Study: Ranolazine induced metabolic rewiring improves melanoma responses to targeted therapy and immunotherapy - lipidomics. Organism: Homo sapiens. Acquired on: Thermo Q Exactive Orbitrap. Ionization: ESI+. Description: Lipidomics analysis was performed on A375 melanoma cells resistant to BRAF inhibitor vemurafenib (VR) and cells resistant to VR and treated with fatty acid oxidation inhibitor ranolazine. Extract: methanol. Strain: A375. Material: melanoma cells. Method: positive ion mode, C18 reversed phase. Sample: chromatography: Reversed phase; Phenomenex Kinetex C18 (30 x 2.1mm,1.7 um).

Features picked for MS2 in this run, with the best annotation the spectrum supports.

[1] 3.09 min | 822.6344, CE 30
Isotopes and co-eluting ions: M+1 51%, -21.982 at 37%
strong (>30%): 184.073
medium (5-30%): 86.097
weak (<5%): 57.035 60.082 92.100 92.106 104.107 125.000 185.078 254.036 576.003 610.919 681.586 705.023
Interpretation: ether phosphatidylcholine; PC O-40:5; C48H88NO7P; [M+H]+. Sum composition; the individual chains are not resolved.
Peak formulas, by exact mass: 86.097 = C5H12N+ | 184.073 = C5H15NO4P+

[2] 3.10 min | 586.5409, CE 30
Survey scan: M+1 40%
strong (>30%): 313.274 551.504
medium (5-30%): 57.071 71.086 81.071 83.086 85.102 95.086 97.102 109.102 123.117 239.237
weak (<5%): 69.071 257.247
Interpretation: Fragments are those of a diacylglycerol. Mass fits DG 16:0_16:0, C35H68O5, as [M+NH4]+. The spectrum gives chain length, not branching or attachment site.
Peak formulas, by exact mass: 57.071 = C4H9+ | 69.071 = C5H9+ | 71.086 = C5H11+ | 81.071 = C6H9+ | 83.086 = C6H11+ | 85.102 = C6H13+ | 95.086 = C7H11+ | 97.102 = C7H13+ | 109.102 = C8H13+ | 123.117 = C9H15+

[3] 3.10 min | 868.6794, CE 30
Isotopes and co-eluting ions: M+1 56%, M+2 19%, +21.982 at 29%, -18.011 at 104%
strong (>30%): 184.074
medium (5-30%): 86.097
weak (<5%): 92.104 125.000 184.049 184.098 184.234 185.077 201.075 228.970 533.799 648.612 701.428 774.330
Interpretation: Level 3: PC 42:3 | C50H94NO8P | [M+H]+.
Peak formulas, by exact mass: 86.097 = C5H12N+ | 184.074 = C5H15NO4P+

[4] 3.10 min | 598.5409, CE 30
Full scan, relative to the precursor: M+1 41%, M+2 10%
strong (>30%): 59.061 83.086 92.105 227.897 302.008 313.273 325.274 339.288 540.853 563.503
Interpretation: Head-group and chain ions give diacylglycerol: DG 16:0_17:1, C36H68O5, [M+NH4]+. Double-bond positions are not determined.
Peak formulas, by exact mass: 83.086 = C6H11+

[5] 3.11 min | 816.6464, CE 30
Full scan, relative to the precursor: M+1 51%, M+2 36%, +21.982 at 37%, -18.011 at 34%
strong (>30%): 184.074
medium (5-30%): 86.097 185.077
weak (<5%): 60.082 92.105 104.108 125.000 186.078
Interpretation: Fragments are those of a phosphatidylcholine. Mass fits PC 38:1, C46H90NO8P, as [M+H]+.
Peak formulas, by exact mass: 86.097 = C5H12N+ | 184.074 = C5H15NO4P+

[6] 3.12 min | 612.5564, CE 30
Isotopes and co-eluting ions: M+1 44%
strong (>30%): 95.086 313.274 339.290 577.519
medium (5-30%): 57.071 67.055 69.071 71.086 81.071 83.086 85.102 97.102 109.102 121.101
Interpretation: [M+NH4]+ of DG 16:0_18:1, C37H70O5 (rule-based lipid annotation).
Peak formulas, by exact mass: 57.071 = C4H9+ | 67.055 = C5H7+ | 69.071 = C5H9+ | 71.086 = C5H11+ | 81.071 = C6H9+ | 83.086 = C6H11+ | 85.102 = C6H13+ | 95.086 = C7H11+ | 97.102 = C7H13+ | 109.102 = C8H13+ | 121.101 = C9H13+

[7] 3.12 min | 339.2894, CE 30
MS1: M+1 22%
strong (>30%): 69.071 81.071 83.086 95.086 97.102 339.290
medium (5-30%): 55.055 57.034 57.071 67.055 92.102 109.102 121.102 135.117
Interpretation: Composition C21H39O3+; not identified further. Likely class: Glycerolipids. Possibly formed in the source. Confidence 1.00.
Peak formulas, by exact mass: 55.055 = C4H7+ | 57.034 = C3H5O+ | 57.071 = C4H9+ | 67.055 = C5H7+ | 69.071 = C5H9+ | 81.071 = C6H9+ | 83.086 = C6H11+ | 95.086 = C7H11+ | 97.102 = C7H13+ | 109.102 = C8H13+ | 121.102 = C9H13+ | 135.117 = C10H15+ | 339.290 = C21H39O3+ precursor

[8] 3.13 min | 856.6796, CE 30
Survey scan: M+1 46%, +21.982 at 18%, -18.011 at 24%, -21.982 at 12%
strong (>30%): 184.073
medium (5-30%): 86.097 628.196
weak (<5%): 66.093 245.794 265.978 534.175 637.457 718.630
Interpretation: Composition C49H95NO8P+; not identified further. Likely class: Glycerophospholipids. Confidence 0.95.
Peak formulas, by exact mass: 86.097 = C5H12N+ | 184.073 = C5H15NO4P+ | 718.630 = C45H85NO3P+
